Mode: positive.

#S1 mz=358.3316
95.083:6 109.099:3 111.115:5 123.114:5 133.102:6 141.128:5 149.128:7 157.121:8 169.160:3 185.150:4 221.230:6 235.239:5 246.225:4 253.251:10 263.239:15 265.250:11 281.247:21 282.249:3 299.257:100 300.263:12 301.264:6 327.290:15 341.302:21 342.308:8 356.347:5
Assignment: The ion is C21H44NO3+. Eluted at 10.6 min.
Assigned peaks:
  327.290: C20H39O3+
  299.257: C18H35O3+
  281.247: C18H33O2+
  253.251: C17H33O+
  157.121: C9H17O2+
  141.128: C9H17O+

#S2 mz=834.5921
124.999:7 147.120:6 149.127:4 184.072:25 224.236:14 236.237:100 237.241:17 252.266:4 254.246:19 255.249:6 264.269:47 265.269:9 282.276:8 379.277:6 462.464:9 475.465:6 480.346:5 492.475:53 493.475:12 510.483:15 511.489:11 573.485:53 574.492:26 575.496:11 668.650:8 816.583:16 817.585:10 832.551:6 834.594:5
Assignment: Likely formula C44H83NO13 ([M+H]+, ion C44H84NO13+). Class: Sphingolipids. Eluted at 10.7 min.
Assigned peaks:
  834.594: C44H84NO13+ precursor
  816.583: C44H82NO12+
  574.492: C37H66O4+•
  492.475: C32H62NO2+
  462.464: C31H60NO+
  264.269: C18H34N+
  254.246: C16H32NO+
  236.237: C16H30N+
  224.236: C15H30N+
  184.072: C9H12O4+•

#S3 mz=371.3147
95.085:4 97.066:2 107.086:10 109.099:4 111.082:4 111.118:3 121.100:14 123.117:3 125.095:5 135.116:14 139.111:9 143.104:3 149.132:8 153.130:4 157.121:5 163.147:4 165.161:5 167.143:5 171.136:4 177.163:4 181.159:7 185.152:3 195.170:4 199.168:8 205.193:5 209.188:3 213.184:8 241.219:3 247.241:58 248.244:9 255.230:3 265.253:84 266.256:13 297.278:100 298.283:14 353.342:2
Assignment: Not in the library, but it fragments like Methyl 12-hydroxyoctadecanoate (CCCCCCC(O)CCCCCCCCCCC(=O)OC) offset by +56.0262 = +C3H4O. (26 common, 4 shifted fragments) Likely C22H42O4, observed as [M+H]+. The formula is firmer than the structure. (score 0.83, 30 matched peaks). Eluted at 11.2 min.
Assigned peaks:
  297.278: C19H37O2+
  265.253: C18H33O+
  213.184: C13H25O2+
  199.168: C12H23O2+
  185.152: C11H21O2+
  181.159: C12H21O+
  177.163: C13H21+
  167.143: C11H19O+
  163.147: C12H19+
  157.121: C9H17O2+
  149.132: C11H17+
  139.111: C9H15O+
  135.116: C10H15+
  125.095: C8H13O+
  123.117: C9H15+
  121.100: C9H13+
  107.086: C8H11+
  95.085: C7H11+

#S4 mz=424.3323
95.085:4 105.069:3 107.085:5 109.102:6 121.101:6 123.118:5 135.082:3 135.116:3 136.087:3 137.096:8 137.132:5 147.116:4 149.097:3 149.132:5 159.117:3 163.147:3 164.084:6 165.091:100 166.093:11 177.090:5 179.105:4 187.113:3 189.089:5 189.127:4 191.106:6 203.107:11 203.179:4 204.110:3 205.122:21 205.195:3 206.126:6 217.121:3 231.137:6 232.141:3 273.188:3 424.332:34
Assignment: Precursor ion composition C29H44O2+; no structure assigned. Eluted at 11.6 min.
Assigned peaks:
  424.332: C29H44O2+ precursor
  231.137: C15H19O2+
  205.122: C13H17O2+
  203.107: C13H15O2+
  191.106: C12H15O2+
  189.127: C13H17O+
  177.090: C11H13O2+
  165.091: C10H13O2+
  149.132: C11H17+
  137.132: C10H17+
  137.096: C9H13O+
  123.118: C9H15+
  121.101: C9H13+
  109.102: C8H13+
  107.085: C8H11+

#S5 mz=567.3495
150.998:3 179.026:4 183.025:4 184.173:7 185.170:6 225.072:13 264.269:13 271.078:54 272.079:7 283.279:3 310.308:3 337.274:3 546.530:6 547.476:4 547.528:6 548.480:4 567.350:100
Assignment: No confident match or formula. Eluted at 10.6 min.

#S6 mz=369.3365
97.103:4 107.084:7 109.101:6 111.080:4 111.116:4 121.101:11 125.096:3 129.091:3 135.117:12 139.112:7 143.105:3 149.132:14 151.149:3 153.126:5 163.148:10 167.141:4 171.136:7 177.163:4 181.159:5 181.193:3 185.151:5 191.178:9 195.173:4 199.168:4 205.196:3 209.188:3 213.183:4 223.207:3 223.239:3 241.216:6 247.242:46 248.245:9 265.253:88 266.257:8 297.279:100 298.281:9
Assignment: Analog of Methyl 12-hydroxyoctadecanoate (CCCCCCC(O)CCCCCCCCCCC(=O)OC); mass difference +54.0470, +C4H6. 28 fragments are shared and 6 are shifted. So [M+H]+ of C23H44O3. The formula is firmer than the structure. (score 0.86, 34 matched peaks). Eluted at 11.2 min.
Assigned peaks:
  297.279: C19H37O2+
  265.253: C18H33O+
  241.216: C15H29O2+
  213.183: C13H25O2+
  199.168: C12H23O2+
  195.173: C13H23O+
  191.178: C14H23+
  181.159: C12H21O+
  177.163: C13H21+
  163.148: C12H19+
  151.149: C11H19+
  149.132: C11H17+
  139.112: C9H15O+
  135.117: C10H15+
  129.091: C7H13O2+
  125.096: C8H13O+
  121.101: C9H13+
  111.080: C7H11O+
  109.101: C8H13+

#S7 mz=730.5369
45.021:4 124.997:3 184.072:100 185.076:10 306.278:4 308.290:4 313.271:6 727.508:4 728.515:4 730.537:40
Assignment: phosphatidylcholine; PC 32:2; C40H76NO8P; [M+H]+. Eluted at 11.1 min.
Assigned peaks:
  730.537: C40H77NO8P+ precursor
  313.271: C19H37O3+
  306.278: C20H36NO+
  184.072: C5H15NO4P+

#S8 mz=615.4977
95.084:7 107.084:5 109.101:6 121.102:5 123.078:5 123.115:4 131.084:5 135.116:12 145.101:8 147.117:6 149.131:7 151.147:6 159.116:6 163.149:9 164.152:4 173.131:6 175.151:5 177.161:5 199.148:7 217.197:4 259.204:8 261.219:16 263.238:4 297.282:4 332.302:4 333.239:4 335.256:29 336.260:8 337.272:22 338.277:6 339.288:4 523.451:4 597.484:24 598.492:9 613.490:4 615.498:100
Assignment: Best ion formula, uncertain: C39H67O5+. Eluted at 11.4 min.
Assigned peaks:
  615.498: C39H67O5+ precursor
  598.492: C39H66O4+•
  597.484: C39H65O4+
  523.451: C36H59O2+
  339.288: C21H39O3+
  337.272: C21H37O3+
  335.256: C21H35O3+
  263.238: C18H31O+
  259.204: C18H27O+
  199.148: C15H19+
  173.131: C13H17+
  159.116: C12H15+
  151.147: C11H19+
  147.117: C11H15+
  145.101: C11H13+
  135.116: C10H15+
  121.102: C9H13+
  109.101: C8H13+

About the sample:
Sample origin: Homo sapiens
Mass spectrometer: maXis
Study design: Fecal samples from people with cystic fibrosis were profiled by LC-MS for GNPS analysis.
Material: feces
Clinical group: cystic fibrosis
Dataset: CF Fecal study
Accession: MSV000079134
